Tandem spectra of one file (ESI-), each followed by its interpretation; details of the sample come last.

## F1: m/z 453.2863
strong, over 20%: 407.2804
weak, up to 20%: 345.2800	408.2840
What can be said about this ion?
Composition C25H41O7-; not identified further. Class: Steroids and steroid derivatives. (p = 0.99). It comes off at 678 s. Collision energy 30.
Peak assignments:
- 345.2800 C23H37O2-
- 407.2804 C24H39O5- loss of CH2O2

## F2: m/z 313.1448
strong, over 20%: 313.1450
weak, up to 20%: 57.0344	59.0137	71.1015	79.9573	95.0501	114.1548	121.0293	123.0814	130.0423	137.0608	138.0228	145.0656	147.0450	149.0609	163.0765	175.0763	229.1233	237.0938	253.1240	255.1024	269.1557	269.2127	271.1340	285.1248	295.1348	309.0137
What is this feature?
Composition C19H21O4-; not identified further. (p = 0.99). It comes off at 670 s. Collision energy 30.
Peak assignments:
- 57.0344 C3H5O-
- 59.0137 C2H3O2-
- 95.0501 C6H7O-
- 121.0293 C7H5O2-
- 123.0814 C8H11O-
- 130.0423 C9H6O-•
- 137.0608 C8H9O2-
- 145.0656 C10H9O-
- 147.0450 C9H7O2-
- 149.0609 C9H9O2-
- 163.0765 C10H11O2-
- 175.0763 C11H11O2-
- 229.1233 C15H17O2- loss of C4H4O2
- 253.1240 C17H17O2- loss of C2H4O2
- 255.1024 C16H15O3- loss of C3H6O
- 269.1557 C18H21O2- loss of CO2
- 271.1340 C17H19O3- loss of C2H2O
- 295.1348 C19H19O3- loss of H2O
- 313.1450 precursor

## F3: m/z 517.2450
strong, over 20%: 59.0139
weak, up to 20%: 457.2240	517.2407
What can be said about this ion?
Composition C28H37O9-; not identified further. (p = 1.00). It comes off at 678 s. Collision energy 30.
Peak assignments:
- 59.0139 C2H3O2-
- 457.2240 C26H33O7- loss of C2H4O2
- 517.2407 precursor

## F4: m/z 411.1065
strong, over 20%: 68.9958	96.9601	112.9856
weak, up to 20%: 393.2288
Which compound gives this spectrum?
Composition C20H18F3O6-; not identified further. This ion alone may not settle the call. (p = 0.96). It comes off at 662 s. Collision energy 30.
Peak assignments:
- 68.9958 CF3-
- 112.9856 C2F3O2-

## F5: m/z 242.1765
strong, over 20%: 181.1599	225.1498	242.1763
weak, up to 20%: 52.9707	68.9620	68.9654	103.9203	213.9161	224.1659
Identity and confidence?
Ion C13H24NO3-, likely [M-H]- of C13H25NO3; structure open. Class: Fatty Acyls. (p = 0.97). It comes off at 665 s. Collision energy 30.
Structure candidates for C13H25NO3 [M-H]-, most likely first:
- 0.17 13-amino-13-oxotridecanoic acid, NC(=O)CCCCCCCCCCCC(=O)O (in silico)
- 0.83 none of these
Peak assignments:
- 181.1599 C12H21O- loss of CH3NO2
- 224.1659 C13H22NO2- loss of H2O
- 225.1498 C13H21O3- loss of NH3
- 242.1763 precursor

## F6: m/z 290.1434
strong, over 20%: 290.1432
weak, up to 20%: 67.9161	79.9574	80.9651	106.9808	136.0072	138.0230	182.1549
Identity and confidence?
Ion C13H24NO4S-, likely [M-H]- of C13H25NO4S; structure open. (p = 0.98). It comes off at 662 s. Collision energy 30.
Peak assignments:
- 80.9651 HO3S-
- 106.9808 C2H3O3S-
- 136.0072 C3H6NO3S-
- 138.0230 C3H8NO3S-
- 182.1549 C11H20NO-
- 290.1432 precursor

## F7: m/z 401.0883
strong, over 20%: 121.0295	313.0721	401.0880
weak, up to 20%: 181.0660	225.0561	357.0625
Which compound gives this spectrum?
Tentative composition C20H17O9-. (p = 0.66). It comes off at 674 s. Collision energy 30.
Structure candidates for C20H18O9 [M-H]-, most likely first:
- 0.34 O=C(O)c1ccc(C(=O)OCCOC(=O)c2ccc(C(=O)OCCO)cc2)cc1
- 0.08 O=C(O)c1ccc(C(=O)OCCOCCOC(=O)c2ccc(C(=O)O)cc2)cc1
- 0.58 none of these
Peak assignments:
- 121.0295 C7H5O2-
- 181.0660 C13H9O-
- 225.0561 C14H9O3-
- 313.0721 C17H13O6- loss of C3H4O3
- 357.0625 C18H13O8- loss of C2H4O
- 401.0880 precursor

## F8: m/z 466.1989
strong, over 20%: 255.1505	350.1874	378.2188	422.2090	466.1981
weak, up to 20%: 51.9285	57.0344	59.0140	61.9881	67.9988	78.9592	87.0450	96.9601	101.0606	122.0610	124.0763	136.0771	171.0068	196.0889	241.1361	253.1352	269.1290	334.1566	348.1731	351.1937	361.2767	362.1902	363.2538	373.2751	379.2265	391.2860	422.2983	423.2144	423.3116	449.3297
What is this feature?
Composition C25H28N3O6-; not identified further. (p = 0.97). It comes off at 674 s. Collision energy 30.
Peak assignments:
- 57.0344 C3H5O-
- 59.0140 C2H3O2-
- 87.0450 C4H7O2-
- 101.0606 C5H9O2-
- 122.0610 C7H8NO-
- 124.0763 C7H10NO-
- 136.0771 C8H10NO-
- 196.0889 C12H10N3-
- 253.1352 C16H17N2O-
- 255.1505 C16H19N2O-
- 269.1290 C16H17N2O2-
- 334.1566 C20H20N3O2-
- 350.1874 C21H24N3O2-
- 362.1902 C24H26O3-•
- 378.2188 C23H28N3O2- loss of C2O4
- 422.2090 C24H28N3O4- loss of CO2
- 466.1981 precursor

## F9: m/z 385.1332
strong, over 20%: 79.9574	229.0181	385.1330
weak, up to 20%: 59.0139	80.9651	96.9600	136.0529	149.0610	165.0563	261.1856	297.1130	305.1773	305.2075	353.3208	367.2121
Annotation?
Ion C18H25O7S-, likely [M-H]- of C18H26O7S; structure open. Class: Benzopyrans. (p = 0.98). It comes off at 667 s. Collision energy 30.
Structure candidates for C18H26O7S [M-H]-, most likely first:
- 0.20 Cc1c(OS(=O)(=O)O)cc2c(c1C)OC(C)(CCCC(C)C(=O)O)CC2 (in silico)
- 0.80 none of these
Peak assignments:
- 59.0139 C2H3O2-
- 80.9651 HO3S-
- 96.9600 HO4S-
- 136.0529 C8H8O2-•
- 149.0610 C9H9O2-
- 165.0563 C9H9O3-
- 229.0181 C9H9O5S-
- 261.1856 C17H25O2-
- 297.1130 C18H17O4- loss of H8O3S
- 305.1773 C18H25O4- loss of SO3
- 385.1330 precursor

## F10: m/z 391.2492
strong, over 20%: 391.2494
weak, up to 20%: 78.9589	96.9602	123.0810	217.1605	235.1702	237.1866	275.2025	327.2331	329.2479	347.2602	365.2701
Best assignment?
Ion C23H35O5-, likely [M-H]- of C23H36O5; structure open. Class: Steroids and steroid derivatives. (p = 0.99). It comes off at 661 s. Collision energy 30.
Structure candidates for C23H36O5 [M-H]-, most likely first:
- 0.42 CC(CC(=O)O)C1CCC2C3C(=O)CC4CC(O)CCC4(C)C3CC(O)C12C
- 0.11 CC12CCC(=O)CC1CC(O)C1C2CC(O)C2(C)C(CCCC(=O)O)CCC12
- 0.47 none of these
Peak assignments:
- 123.0810 C8H11O-
- 217.1605 C15H21O-
- 235.1702 C15H23O2-
- 237.1866 C15H25O2-
- 275.2025 C18H27O2-
- 327.2331 C22H31O2- loss of CH2O2 + H2O
- 329.2479 C22H33O2- loss of CH2O3
- 347.2602 C22H35O3- loss of CO2
- 391.2494 precursor

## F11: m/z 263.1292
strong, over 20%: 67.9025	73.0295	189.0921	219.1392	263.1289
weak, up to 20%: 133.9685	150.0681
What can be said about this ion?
Composition C15H19O4-; not identified further. (p = 1.00). It comes off at 669 s. Collision energy 30.
Peak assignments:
- 73.0295 C3H5O2-
- 189.0921 C12H13O2- loss of C3H6O2
- 219.1392 C14H19O2- loss of CO2
- 263.1289 precursor

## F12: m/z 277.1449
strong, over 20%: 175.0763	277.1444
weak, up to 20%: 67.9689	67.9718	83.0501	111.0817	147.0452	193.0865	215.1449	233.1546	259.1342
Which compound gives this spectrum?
Ion C16H21O4-, likely [M-H]- of C16H22O4; structure open. (p = 0.95). It comes off at 676 s. Collision energy 30.
Peak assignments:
- 83.0501 C5H7O-
- 111.0817 C7H11O-
- 147.0452 C9H7O2-
- 175.0763 C11H11O2-
- 193.0865 C11H13O3- loss of C5H8O
- 215.1449 C15H19O- loss of CH2O3
- 233.1546 C15H21O2- loss of CO2
- 259.1342 C16H19O3- loss of H2O
- 277.1444 precursor

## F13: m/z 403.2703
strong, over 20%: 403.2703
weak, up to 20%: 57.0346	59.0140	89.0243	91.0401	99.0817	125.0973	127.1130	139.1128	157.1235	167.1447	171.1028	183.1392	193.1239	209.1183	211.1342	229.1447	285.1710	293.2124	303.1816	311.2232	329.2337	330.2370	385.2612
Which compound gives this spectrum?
Composition C21H39O7-; not identified further. Class: Fatty Acyls. (p = 1.00). It comes off at 666 s. Collision energy 30.
Peak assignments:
- 57.0346 C3H5O-
- 59.0140 C2H3O2-
- 89.0243 C3H5O3-
- 91.0401 C3H7O3-
- 99.0817 C6H11O-
- 125.0973 C8H13O-
- 127.1130 C8H15O-
- 139.1128 C9H15O-
- 157.1235 C9H17O2-
- 167.1447 C11H19O-
- 171.1028 C9H15O3-
- 183.1392 C11H19O2-
- 193.1239 C12H17O2-
- 209.1183 C12H17O3-
- 211.1342 C12H19O3-
- 229.1447 C12H21O4-
- 285.1710 C15H25O5-
- 293.2124 C18H29O3-
- 303.1816 C15H27O6-
- 311.2232 C18H31O4- loss of C3H8O3
- 329.2337 C18H33O5- loss of C3H6O2
- 385.2612 C21H37O6- loss of H2O
- 403.2703 precursor

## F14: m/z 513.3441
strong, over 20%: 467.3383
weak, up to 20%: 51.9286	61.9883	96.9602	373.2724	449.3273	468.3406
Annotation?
Composition C28H49O8-; not identified further. Class: Steroids and steroid derivatives. (p = 1.00). It comes off at 677 s. Collision energy 30.
Peak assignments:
- 449.3273 C27H45O5- loss of CH2O2 + H2O
- 467.3383 C27H47O6- loss of CH2O2

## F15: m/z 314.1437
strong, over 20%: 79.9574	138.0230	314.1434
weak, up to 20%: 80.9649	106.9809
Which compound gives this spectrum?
Composition C15H24NO4S-; not identified further. Class: Organic sulfonic acids and derivatives. (p = 1.00). It comes off at 660 s. Collision energy 30.
Peak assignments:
- 80.9649 HO3S-
- 106.9809 C2H3O3S-
- 138.0230 C3H8NO3S-
- 314.1434 precursor

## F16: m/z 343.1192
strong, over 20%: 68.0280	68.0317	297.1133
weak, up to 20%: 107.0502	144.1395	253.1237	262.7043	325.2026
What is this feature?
Composition C19H19O6-; not identified further. (p = 1.00). It comes off at 659 s. Collision energy 30.
Peak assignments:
- 107.0502 C7H7O-
- 253.1237 C17H17O2- loss of C2H2O4
- 297.1133 C18H17O4- loss of CH2O2

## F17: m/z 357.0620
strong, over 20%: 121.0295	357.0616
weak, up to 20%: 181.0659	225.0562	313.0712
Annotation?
Ion C18H13O8-, likely [M-H]- of C18H14O8; structure open. (p = 0.98). It comes off at 668 s. Collision energy 30.
Structure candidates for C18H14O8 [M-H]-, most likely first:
- 0.30 4-[2-(4-carboxybenzoyl)oxyethoxycarbonyl]benzoic acid, O=C(O)c1ccc(C(=O)OCCOC(=O)c2ccc(C(=O)O)cc2)cc1
- 0.05 3-[2-(3-carboxybenzoyl)oxyethoxycarbonyl]benzoic acid, O=C(O)c1cccc(C(=O)OCCOC(=O)c2cccc(C(=O)O)c2)c1
- 0.65 none of these
Peak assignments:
- 121.0295 C7H5O2-
- 181.0659 C13H9O-
- 225.0562 C14H9O3-
- 313.0712 C17H13O6- loss of CO2
- 357.0616 precursor

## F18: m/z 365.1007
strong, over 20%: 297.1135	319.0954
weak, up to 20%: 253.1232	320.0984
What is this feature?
Composition C19H18NaO6-; not identified further. This ion alone may not settle the call. (p = 0.98). It comes off at 663 s. Collision energy 30.
Peak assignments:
- 253.1232 C17H17O2-
- 297.1135 C18H17O4- loss of CHNaO2
- 319.0954 C18H16NaO4- loss of CH2O2

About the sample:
Acquired on: Thermo Scientific Q Exactive Plus
